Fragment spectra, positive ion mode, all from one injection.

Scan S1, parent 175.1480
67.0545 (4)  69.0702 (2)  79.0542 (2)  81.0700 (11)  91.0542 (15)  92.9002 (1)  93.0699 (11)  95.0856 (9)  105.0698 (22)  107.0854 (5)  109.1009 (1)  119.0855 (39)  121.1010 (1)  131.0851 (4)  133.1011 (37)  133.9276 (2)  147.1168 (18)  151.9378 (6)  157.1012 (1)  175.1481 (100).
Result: Ion formula C13H19+; adduct and structure open. Observed at 6.7 min.
Ranked candidates for C13H20O [M+H-H2O]+: 2,5,5-trimethyl-1,3,6,7-tetrahydronaphthalen-2-ol, CC1(O)CC=C2C(=CCCC2(C)C)C1 0.12 | CC1=CC2=CC(O)CC(C)(C)C2CC1 (in silico) 0.03 | none of these 0.85
Assigned peaks: 67.0545: C5H7+ | 69.0702: C5H9+ | 79.0542: C6H7+ (C7H12 lost) | 81.0700: C6H9+ (C7H10 lost) | 91.0542: C7H7+ (C6H12 lost) | 93.0699: C7H9+ (C6H10 lost) | 95.0856: C7H11+ (C6H8 lost) | 105.0698: C8H9+ (C5H10 lost) | 107.0854: C8H11+ (C5H8 lost) | 119.0855: C9H11+ (C4H8 lost) | 131.0851: C10H11+ (C3H8 lost) | 133.1011: C10H13+ (C3H6 lost) | 147.1168: C11H15+ (C2H4 lost) | 175.1481: C13H19+ precursor

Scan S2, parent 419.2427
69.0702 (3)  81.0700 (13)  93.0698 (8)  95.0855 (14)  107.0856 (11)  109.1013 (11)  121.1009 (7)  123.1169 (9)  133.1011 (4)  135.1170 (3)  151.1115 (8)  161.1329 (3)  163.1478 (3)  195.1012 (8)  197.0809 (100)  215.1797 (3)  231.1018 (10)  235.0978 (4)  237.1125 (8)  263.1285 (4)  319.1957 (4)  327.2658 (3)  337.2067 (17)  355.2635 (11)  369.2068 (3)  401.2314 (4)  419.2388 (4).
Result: Ion formula C24H35O6+; adduct and structure open. Class: Prenol lipids. Observed at 6.7 min.
Assigned peaks: 81.0700: C6H9+ | 93.0698: C7H9+ | 95.0855: C7H11+ | 107.0856: C8H11+ | 109.1013: C8H13+ | 121.1009: C9H13+ | 123.1169: C9H15+ | 133.1011: C10H13+ | 151.1115: C10H15O+ | 195.1012: C11H15O3+ | 197.0809: C10H13O4+ | 231.1018: C14H15O3+ | 237.1125: C13H17O4+ | 401.2314: C24H33O5+ (H2O lost) | 419.2388: C24H35O6+ precursor

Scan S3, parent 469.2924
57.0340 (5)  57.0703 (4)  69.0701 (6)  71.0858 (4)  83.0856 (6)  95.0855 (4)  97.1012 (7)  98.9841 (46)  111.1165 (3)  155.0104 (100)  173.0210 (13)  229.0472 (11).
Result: Lipid LPG O-16:1 (C22H45O8P, [M+H]+); chains and positions are not fixed. Observed at 6.6 min.
Assigned peaks: 57.0340: C3H5O+ | 57.0703: C4H9+ | 69.0701: C5H9+ | 83.0856: C6H11+ | 97.1012: C7H13+ | 98.9841: H4O4P+ | 155.0104: C3H8O5P+ | 173.0210: C3H10O6P+ | 229.0472: C6H14O7P+

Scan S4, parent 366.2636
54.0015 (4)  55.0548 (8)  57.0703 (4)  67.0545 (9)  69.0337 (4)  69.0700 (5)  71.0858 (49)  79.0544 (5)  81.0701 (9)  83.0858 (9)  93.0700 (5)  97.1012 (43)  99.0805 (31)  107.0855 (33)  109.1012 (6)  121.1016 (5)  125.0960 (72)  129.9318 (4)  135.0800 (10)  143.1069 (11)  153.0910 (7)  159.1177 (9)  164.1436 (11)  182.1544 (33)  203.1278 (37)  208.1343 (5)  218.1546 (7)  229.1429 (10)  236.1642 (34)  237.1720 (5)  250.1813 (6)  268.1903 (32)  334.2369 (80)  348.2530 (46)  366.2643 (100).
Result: Ion formula C21H36NO4+; adduct and structure open. Observed at 6.8 min.
Assigned peaks: 55.0548: C4H7+ | 57.0703: C4H9+ | 67.0545: C5H7+ | 69.0337: C4H5O+ | 69.0700: C5H9+ | 71.0858: C5H11+ | 79.0544: C6H7+ | 81.0701: C6H9+ | 83.0858: C6H11+ | 93.0700: C7H9+ | 97.1012: C7H13+ | 99.0805: C6H11O+ | 107.0855: C8H11+ | 109.1012: C8H13+ | 121.1016: C9H13+ | 125.0960: C8H13O+ | 135.0800: C9H11O+ | 143.1069: C8H15O2+ | 153.0910: C9H13O2+ | 159.1177: C12H15+ | 164.1436: C11H18N+ | 182.1544: C11H20NO+ | 203.1278: C10H19O4+ | 218.1546: C14H20NO+ | 229.1429: C12H21O4+ | 236.1642: C14H22NO2+ | 250.1813: C15H24NO2+ | 268.1903: C15H26NO3+ (C6H10O lost) | 334.2369: C20H32NO3+ (CH4O lost) | 348.2530: C21H34NO3+ (H2O lost) | 366.2643: C21H36NO4+ precursor

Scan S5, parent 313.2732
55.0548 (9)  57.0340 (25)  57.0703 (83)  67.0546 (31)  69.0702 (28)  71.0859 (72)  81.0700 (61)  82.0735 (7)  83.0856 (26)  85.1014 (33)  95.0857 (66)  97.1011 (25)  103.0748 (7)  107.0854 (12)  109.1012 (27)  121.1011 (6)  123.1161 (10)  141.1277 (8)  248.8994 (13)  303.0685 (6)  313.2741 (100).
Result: Ion formula C19H37O3+; adduct and structure open. Class: Glycerolipids. Observed at 6.7 min.
Assigned peaks: 55.0548: C4H7+ | 57.0340: C3H5O+ | 57.0703: C4H9+ | 67.0546: C5H7+ | 69.0702: C5H9+ | 71.0859: C5H11+ | 81.0700: C6H9+ | 83.0856: C6H11+ | 85.1014: C6H13+ | 95.0857: C7H11+ | 97.1011: C7H13+ | 103.0748: C5H11O2+ | 107.0854: C8H11+ | 109.1012: C8H13+ | 121.1011: C9H13+ | 123.1161: C9H15+ | 141.1277: C9H17O+ | 313.2741: C19H37O3+ precursor

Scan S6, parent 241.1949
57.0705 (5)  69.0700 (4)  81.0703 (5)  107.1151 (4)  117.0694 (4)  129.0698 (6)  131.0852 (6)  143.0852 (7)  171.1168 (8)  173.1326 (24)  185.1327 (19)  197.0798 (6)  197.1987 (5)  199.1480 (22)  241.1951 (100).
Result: Ion formula C18H25+; adduct and structure open. Observed at 6.7 min.
Assigned peaks: 57.0705: C4H9+ | 69.0700: C5H9+ | 81.0703: C6H9+ | 117.0694: C9H9+ | 129.0698: C10H9+ | 131.0852: C10H11+ | 143.0852: C11H11+ (C7H14 lost) | 171.1168: C13H15+ (C5H10 lost) | 173.1326: C13H17+ (C5H8 lost) | 185.1327: C14H17+ (C4H8 lost) | 199.1480: C15H19+ (C3H6 lost) | 241.1951: C18H25+ precursor

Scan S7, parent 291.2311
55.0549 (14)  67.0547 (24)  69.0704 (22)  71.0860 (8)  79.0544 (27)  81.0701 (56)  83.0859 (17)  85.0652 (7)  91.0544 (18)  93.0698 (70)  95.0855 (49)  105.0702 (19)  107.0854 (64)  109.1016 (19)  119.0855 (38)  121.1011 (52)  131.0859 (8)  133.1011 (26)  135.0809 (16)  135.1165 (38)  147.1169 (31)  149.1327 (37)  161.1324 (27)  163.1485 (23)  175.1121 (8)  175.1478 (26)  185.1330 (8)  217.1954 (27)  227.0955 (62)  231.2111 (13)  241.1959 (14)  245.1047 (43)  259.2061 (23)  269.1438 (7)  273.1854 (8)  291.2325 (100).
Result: Ion formula C19H31O2+; adduct and structure open. Class: Fatty Acyls. Observed at 6.6 min.
Assigned peaks: 55.0549: C4H7+ | 67.0547: C5H7+ | 69.0704: C5H9+ | 71.0860: C5H11+ | 79.0544: C6H7+ | 81.0701: C6H9+ | 83.0859: C6H11+ | 85.0652: C5H9O+ | 91.0544: C7H7+ | 93.0698: C7H9+ | 95.0855: C7H11+ | 105.0702: C8H9+ | 107.0854: C8H11+ | 109.1016: C8H13+ | 119.0855: C9H11+ | 121.1011: C9H13+ | 131.0859: C10H11+ | 133.1011: C10H13+ | 135.0809: C9H11O+ | 135.1165: C10H15+ | 147.1169: C11H15+ | 149.1327: C11H17+ | 161.1324: C12H17+ | 163.1485: C12H19+ | 175.1121: C12H15O+ | 175.1478: C13H19+ | 217.1954: C16H25+ (C3H6O2 lost) | 231.2111: C17H27+ (C2H4O2 lost) | 241.1959: C18H25+ (CH6O2 lost) | 259.2061: C18H27O+ (CH4O lost) | 291.2325: C19H31O2+ precursor

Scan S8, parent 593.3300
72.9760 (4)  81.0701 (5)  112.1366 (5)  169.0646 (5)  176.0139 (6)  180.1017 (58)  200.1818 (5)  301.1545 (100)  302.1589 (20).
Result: Ion formula C33H45N4O6+; adduct and structure open. Class: Tetrapyrroles and derivatives. Observed at 6.6 min.
Assigned peaks: 81.0701: C6H9+ | 169.0646: C12H9O+ | 180.1017: C10H14NO2+ | 301.1545: C17H21N2O3+

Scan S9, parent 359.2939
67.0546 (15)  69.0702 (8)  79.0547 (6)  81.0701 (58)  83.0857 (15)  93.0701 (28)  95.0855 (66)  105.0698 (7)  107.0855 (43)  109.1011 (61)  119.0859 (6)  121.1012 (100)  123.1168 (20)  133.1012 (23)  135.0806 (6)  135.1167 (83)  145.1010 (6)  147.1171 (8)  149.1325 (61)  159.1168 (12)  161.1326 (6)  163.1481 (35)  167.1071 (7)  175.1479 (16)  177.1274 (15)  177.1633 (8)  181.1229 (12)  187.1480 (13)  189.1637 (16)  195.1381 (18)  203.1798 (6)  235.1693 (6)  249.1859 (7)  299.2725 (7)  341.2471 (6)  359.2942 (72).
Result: [M+H-H2O]+, C24H40O3, CC(CCC(=O)O)C1CCC2C3CCC4CC(O)CCC4(C)C3CCC12C, Lithocholic acid [level 2] No standard was run, so an isomer is possible. (Steroids and steroid derivatives). Observed at 6.6 min.
Assigned peaks: 67.0546: C5H7+ | 69.0702: C5H9+ | 79.0547: C6H7+ | 81.0701: C6H9+ | 83.0857: C6H11+ | 93.0701: C7H9+ | 95.0855: C7H11+ | 105.0698: C8H9+ | 107.0855: C8H11+ | 109.1011: C8H13+ | 119.0859: C9H11+ | 121.1012: C9H13+ | 123.1168: C9H15+ | 133.1012: C10H13+ | 135.0806: C9H11O+ | 135.1167: C10H15+ | 145.1010: C11H13+ | 147.1171: C11H15+ | 149.1325: C11H17+ | 159.1168: C12H15+ | 161.1326: C12H17+ | 163.1481: C12H19+ | 167.1071: C10H15O2+ | 175.1479: C13H19+ | 177.1274: C12H17O+ | 177.1633: C13H21+ | 181.1229: C11H17O2+ | 187.1480: C14H19+ | 189.1637: C14H21+ | 195.1381: C12H19O2+ | 203.1798: C15H23+ | 249.1859: C16H25O2+ | 359.2942: C24H39O2+ precursor

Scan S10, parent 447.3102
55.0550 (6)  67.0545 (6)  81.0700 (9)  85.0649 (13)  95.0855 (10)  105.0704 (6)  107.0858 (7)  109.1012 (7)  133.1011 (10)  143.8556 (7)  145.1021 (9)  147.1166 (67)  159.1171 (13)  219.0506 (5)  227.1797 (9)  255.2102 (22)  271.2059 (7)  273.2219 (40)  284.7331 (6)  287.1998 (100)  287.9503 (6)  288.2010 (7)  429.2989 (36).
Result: Ion formula C27H43O5+; adduct and structure open. Observed at 6.7 min.
Assigned peaks: 55.0550: C4H7+ | 67.0545: C5H7+ | 81.0700: C6H9+ | 85.0649: C5H9O+ | 95.0855: C7H11+ | 105.0704: C8H9+ | 107.0858: C8H11+ | 109.1012: C8H13+ | 133.1011: C10H13+ | 145.1021: C11H13+ | 147.1166: C11H15+ | 159.1171: C12H15+ | 227.1797: C17H23+ | 255.2102: C19H27+ | 271.2059: C19H27O+ | 273.2219: C19H29O+ | 287.1998: C19H27O2+ | 429.2989: C27H41O4+ (H2O lost)

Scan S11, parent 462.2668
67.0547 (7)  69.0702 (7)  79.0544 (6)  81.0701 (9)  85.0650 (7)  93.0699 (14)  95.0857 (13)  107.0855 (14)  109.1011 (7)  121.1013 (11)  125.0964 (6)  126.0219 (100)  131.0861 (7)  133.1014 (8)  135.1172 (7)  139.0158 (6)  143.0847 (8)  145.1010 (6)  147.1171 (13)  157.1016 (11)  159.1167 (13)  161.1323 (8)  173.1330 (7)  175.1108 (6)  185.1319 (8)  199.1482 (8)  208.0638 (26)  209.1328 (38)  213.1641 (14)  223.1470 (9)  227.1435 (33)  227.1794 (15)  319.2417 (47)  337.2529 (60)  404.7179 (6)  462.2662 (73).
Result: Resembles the [M+H-2H2O]+ spectrum of taurohyocholic acid (CC(CCC(=O)NCCS(=O)(=O)O)C1CCC2C3C(O)C(O)C4CC(O)CCC4(C)C3CCC12C, m/z 480.2778); the precursor differs by -H2O. That gives C26H40NO4S+. The link is tentative. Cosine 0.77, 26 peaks. Observed at 6.6 min.
Assigned peaks: 67.0547: C5H7+ | 81.0701: C6H9+ | 85.0650: C5H9O+ | 93.0699: C7H9+ | 95.0857: C7H11+ | 107.0855: C8H11+ | 109.1011: C8H13+ | 121.1013: C9H13+ | 126.0219: C2H8NO3S+ | 133.1014: C10H13+ | 135.1172: C10H15+ | 145.1010: C11H13+ | 147.1171: C11H15+ | 157.1016: C12H13+ | 159.1167: C12H15+ | 161.1323: C12H17+ | 173.1330: C13H17+ | 175.1108: C12H15O+ | 185.1319: C14H17+ | 199.1482: C15H19+ | 208.0638: C7H14NO4S+ | 209.1328: C16H17+ | 213.1641: C16H21+ | 227.1435: C16H19O+ | 227.1794: C17H23+ | 319.2417: C24H31+ | 337.2529: C24H33O+ | 462.2662: C26H40NO4S+ precursor

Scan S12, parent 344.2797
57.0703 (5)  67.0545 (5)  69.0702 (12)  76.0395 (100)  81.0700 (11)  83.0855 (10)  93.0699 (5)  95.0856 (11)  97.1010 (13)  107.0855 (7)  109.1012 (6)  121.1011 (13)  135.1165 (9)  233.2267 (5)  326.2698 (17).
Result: Ion formula C19H38NO4+; adduct and structure open. Class: Carboxylic acids and derivatives. Observed at 6.8 min.
Assigned peaks: 57.0703: C4H9+ | 67.0545: C5H7+ | 69.0702: C5H9+ | 76.0395: C2H6NO2+ | 81.0700: C6H9+ | 83.0855: C6H11+ | 93.0699: C7H9+ | 95.0856: C7H11+ | 97.1010: C7H13+ | 107.0855: C8H11+ | 109.1012: C8H13+ | 121.1011: C9H13+ | 135.1165: C10H15+ | 233.2267: C17H29+ | 326.2698: C19H36NO3+ (H2O lost)

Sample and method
Sample origin: Mus musculus
Instrument: Q Exactive
Run details: strain: C57BL/6N; sleep: ad libitum; material: stool; time: necropsy; latitude and longitude as deposited: 42.06 N, 87.67 W; treatment: BBS (control); method: C18 reverse phase, positive mode, Q Exactive; extract: methanol-water (1:1)
Data set: ONR Primary - Stool
